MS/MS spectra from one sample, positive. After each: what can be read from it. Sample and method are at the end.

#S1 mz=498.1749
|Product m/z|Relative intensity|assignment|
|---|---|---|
|139.0388|999|C7H7O3+|
|163.0386|157|C9H7O3+|
|240.0649|103|C14H10NO3+|
|256.0600|139|C14H10NO4+|
|259.0835|242|C14H13NO4+•|
|268.0598|232|C15H10NO4+|
|286.0705|214|C15H12NO5+|
|298.0710|77|C16H12NO5+|
|342.1336|104|C19H20NO5+|
|360.1434|500|C19H22NO6+|
|397.1141|166|C21H19NO7+•|
|406.0913|85||
|424.1006|90||
|498.1752|810|precursor|
Assignment: Ion C26H28NO9+, likely [M+H]+ of C26H27NO9; structure open. (p = 0.90). Retention time: 4.6 min.

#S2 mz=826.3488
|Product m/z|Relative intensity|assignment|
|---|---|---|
|167.0702|248|C9H11O3+|
|181.0495|168|C9H9O4+|
|191.0700|999|C11H11O3+|
|205.0854|134|C12H13O3+|
|209.0804|563|C11H13O4+|
|247.0958|135|C14H15O4+|
|249.1117|147|C14H17O4+|
|330.1092|206|C18H18O6+•|
|351.1217|140|C21H19O5+|
|383.1480|752|C22H23O6+|
|387.1457|124|C21H23O7+|
|401.1594|415|C22H25O7+|
|419.1697|320|C22H27O8+|
|427.1747|309|C24H27O7+|
Assignment: Ion C39H56NO18+, likely [M+NH4]+ of C39H52O18; structure open. (p = 0.93). Retention time: 4.6 min.

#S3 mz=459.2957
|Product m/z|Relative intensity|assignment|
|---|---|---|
|72.0813|999|C4H10N+|
|86.0968|515|C5H12N+|
|202.1223|304|C13H16NO+|
|225.1593|543|C12H21N2O2+|
|247.1436|120|C14H19N2O2+|
|275.1384|99|C15H19N2O3+|
|301.1906|143|C18H25N2O2+|
|324.2274|99|C17H30N3O3+|
|342.2170|134|C20H28N3O2+|
|346.2119|182|C19H28N3O3+|
|374.2067|928|C20H28N3O4+ (loss of C5H11N)|
|441.2852|213|C25H37N4O3+ (loss of H2O)|
|442.2694|122|C25H36N3O4+ (loss of NH3)|
|459.2964|215|precursor|
Assignment: Ion C25H39N4O4+, likely [M+H]+ of C25H38N4O4; structure open. (p = 0.99). Retention time: 4.7 min.
Chance of each structure for C25H38N4O4 [M+H]+: 10% CC(C)CC(N)C(=O)NC1C(=O)NC(C(C)C)C(=O)NC=Cc2ccc(cc2)OC1C(C)C (in silico); 4% CC(C)CC1NC(=O)C(NC(=O)C(N)C(C)C)C(C(C)C)Oc2ccc(cc2)C=CNC1=O (in silico); 86% none of these

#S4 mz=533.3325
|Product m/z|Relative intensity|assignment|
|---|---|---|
|86.0968|134|C5H12N+|
|100.1123|999|C6H14N+|
|248.1276|59|C14H18NO3+|
|321.1431|42||
|434.2277|661|C22H32N3O6+ (loss of C6H13N)|
|502.2905|81|C27H40N3O6+ (loss of CH5N)|
Assignment: Ion C28H45N4O6+, likely [M+H]+ of C28H44N4O6; structure open. (p = 0.98). Retention time: 4.7 min.
Chance of each structure for C28H44N4O6 [M+H]+: 6% CCC(C)C(NC)C(=O)NC1C(=O)NC(CC(C)C)C(=O)NC(C(=O)O)Cc2ccc(cc2)OC1C(C)C (in silico); 4% CNC(CC(C)C)C(=O)NC1C(=O)NC(CC(C)C)C(=O)NC(C(=O)O)Cc2ccc(cc2)OC1C(C)C (in silico); 90% none of these

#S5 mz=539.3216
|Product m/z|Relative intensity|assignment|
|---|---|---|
|86.0968|213|C5H12N+|
|134.0963|999|C9H12N+|
|179.1176|101|C10H15N2O+|
|315.2062|104|C19H27N2O2+|
|388.2220|183|C21H30N3O4+|
|406.2327|186|C21H32N3O5+|
|490.2700|77|C29H36N3O4+ (loss of CH7NO)|
|493.3167|52|C29H41N4O3+ (loss of CH2O2)|
|521.3113|95|C30H41N4O4+ (loss of H2O)|
Assignment: Ion C30H43N4O5+, likely [M+H]+ of C30H42N4O5; structure open. Class: Carboxylic acids and derivatives. (p = 0.97). Retention time: 4.7 min.

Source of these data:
Organism or sample type: Ceanothus americanus
MS platform: Orbitrap Fusion
Run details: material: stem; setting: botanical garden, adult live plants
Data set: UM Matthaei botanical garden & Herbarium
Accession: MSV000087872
